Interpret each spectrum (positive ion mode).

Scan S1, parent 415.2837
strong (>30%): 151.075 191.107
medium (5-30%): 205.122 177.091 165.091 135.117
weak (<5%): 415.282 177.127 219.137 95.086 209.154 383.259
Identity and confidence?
C26H39O4+; most likely C26H38O4 as [M+H]+. No structure assigned. (p = 0.91). tR 445 s.
Peak assignments: 135.117 C10H15+; 151.075 C9H11O2+; 165.091 C10H13O2+; 177.091 C11H13O2+; 177.127 C12H17O+; 191.107 C12H15O2+; 205.122 C13H17O2+; 415.282 C26H39O4+ precursor
Ranked candidates for C26H38O4 [M+H]+: COC(=O)CCC(C)=CCCC(C)=CCCC1(C)CCc2cc(O)c(C)c(C)c2O1 (in silico): 15%; 11'-Carboxy-alpha-tocotrienol, CC(=CCCC1(C)CCc2c(C)c(O)c(C)c(C)c2O1)CCC=C(C)CCC(=O)O: 5%; COC(=O)CCC(C)=CCCC(C)=CCCC1(C)CCc2cc(OC)cc(C)c2O1 (in silico): 3%; none of these: 77%

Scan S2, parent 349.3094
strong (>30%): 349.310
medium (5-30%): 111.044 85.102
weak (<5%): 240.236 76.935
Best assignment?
Composition C23H41O2+; not identified further. (p = 0.91). tR 497 s.
Peak assignments: 85.102 C6H13+; 111.044 C6H7O2+; 349.310 C23H41O2+ precursor
Ranked candidates for C23H40O2 [M+H]+: 4-heptadecoxyphenol, CCCCCCCCCCCCCCCCCOc1ccc(O)cc1: 33%; 5-Heptadecylresorcinol, CCCCCCCCCCCCCCCCCc1cc(O)cc(O)c1: 6%; 2-decoxy-4-heptylphenol, CCCCCCCCCCOc1cc(CCCCCCC)ccc1O: 5%; none of these: 56%

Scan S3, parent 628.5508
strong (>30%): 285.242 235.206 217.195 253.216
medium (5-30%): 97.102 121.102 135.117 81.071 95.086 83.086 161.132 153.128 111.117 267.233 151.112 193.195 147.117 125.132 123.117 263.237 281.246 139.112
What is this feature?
Ion formula probably C37H74NO6+. (p = 0.69). tR 493 s.
Peak assignments: 81.071 C6H9+; 83.086 C6H11+; 95.086 C7H11+; 97.102 C7H13+; 111.117 C8H15+; 123.117 C9H15+; 125.132 C9H17+; 135.117 C10H15+; 139.112 C9H15O+; 147.117 C11H15+; 151.112 C10H15O+; 153.128 C10H17O+; 161.132 C12H17+; 193.195 C14H25+; 217.195 C16H25+; 235.206 C16H27O+; 253.216 C16H29O2+; 263.237 C18H31O+; 267.233 C17H31O2+; 285.242 C17H33O3+

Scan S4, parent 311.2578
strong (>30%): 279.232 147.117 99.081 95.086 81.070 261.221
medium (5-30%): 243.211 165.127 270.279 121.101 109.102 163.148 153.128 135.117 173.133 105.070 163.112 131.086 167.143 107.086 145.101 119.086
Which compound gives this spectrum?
Composition C19H35O3+; not identified further. Class: Fatty Acyls. (p = 1.00). tR 443 s.
Peak assignments: 81.070 C6H9+; 95.086 C7H11+; 99.081 C6H11O+; 105.070 C8H9+; 107.086 C8H11+; 109.102 C8H13+; 119.086 C9H11+; 131.086 C10H11+; 135.117 C10H15+; 145.101 C11H13+; 147.117 C11H15+; 153.128 C10H17O+; 163.112 C11H15O+; 163.148 C12H19+; 165.127 C11H17O+; 167.143 C11H19O+; 243.211 C18H27+ (CH8O3 lost); 261.221 C18H29O+ (CH6O2 lost); 279.232 C18H31O2+ (CH4O lost)

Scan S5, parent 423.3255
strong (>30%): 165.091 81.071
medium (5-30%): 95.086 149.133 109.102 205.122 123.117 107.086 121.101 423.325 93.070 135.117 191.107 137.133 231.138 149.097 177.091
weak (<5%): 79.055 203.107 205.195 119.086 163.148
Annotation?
Composition C29H43O2+; not identified further. (p = 1.00). tR 496 s.
Peak assignments: 79.055 C6H7+; 81.071 C6H9+; 93.070 C7H9+; 95.086 C7H11+; 107.086 C8H11+; 109.102 C8H13+; 119.086 C9H11+; 123.117 C9H15+; 135.117 C10H15+; 137.133 C10H17+; 149.097 C10H13O+; 149.133 C11H17+; 163.148 C12H19+; 165.091 C10H13O2+; 177.091 C11H13O2+; 191.107 C12H15O2+; 203.107 C13H15O2+; 205.122 C13H17O2+; 205.195 C15H25+; 231.138 C15H19O2+; 423.325 C29H43O2+ precursor
Ranked candidates: Vatiquinone, CC(C)=CCCC(C)=CCCC(C)=CCCC(C)(O)CCC1=C(C)C(=O)C(C)=C(C)C1=O as [M+H-H2O]+: 30%; CC(C)=CCCC(C)=CC=CC(C)=CCCC1(C)CCc2c(C)c(O)c(C)c(C)c2O1 as [M+H]+: 10%; none of these: 60%

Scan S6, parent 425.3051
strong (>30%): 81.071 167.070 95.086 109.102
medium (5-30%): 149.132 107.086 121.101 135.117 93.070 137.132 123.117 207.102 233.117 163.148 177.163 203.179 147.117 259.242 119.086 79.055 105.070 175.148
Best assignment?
Composition C28H41O3+; not identified further. Class: Prenol lipids. (p = 1.00). tR 490 s.
Peak assignments: 79.055 C6H7+; 81.071 C6H9+; 93.070 C7H9+; 95.086 C7H11+; 105.070 C8H9+; 107.086 C8H11+; 109.102 C8H13+; 119.086 C9H11+; 123.117 C9H15+; 135.117 C10H15+; 137.132 C10H17+; 147.117 C11H15+; 149.132 C11H17+; 163.148 C12H19+; 167.070 C9H11O3+; 175.148 C13H19+; 207.102 C12H15O3+; 233.117 C14H17O3+; 259.242 C19H31+

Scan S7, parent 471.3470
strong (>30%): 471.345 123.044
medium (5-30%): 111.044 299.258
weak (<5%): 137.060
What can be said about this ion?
Unassigned. tR 440 s.

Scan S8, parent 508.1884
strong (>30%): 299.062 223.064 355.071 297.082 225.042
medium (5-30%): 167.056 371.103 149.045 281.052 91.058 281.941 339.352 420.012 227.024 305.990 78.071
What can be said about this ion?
Unassigned. tR 436 s.

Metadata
Sample origin: Mus musculus
MS platform: Q Exactive
Study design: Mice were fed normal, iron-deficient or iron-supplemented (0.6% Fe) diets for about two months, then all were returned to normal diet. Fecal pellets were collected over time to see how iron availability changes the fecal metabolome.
Sample metadata: health: healthy; diet phase: returned to normal diet; material: feces; method: C18 reverse phase, ESI positive, Q Exactive, microflow; treatment: normal diet (control); extract: methanol-water (4:1); time: day 0
Study: 09182020 Mouse diet study microflow
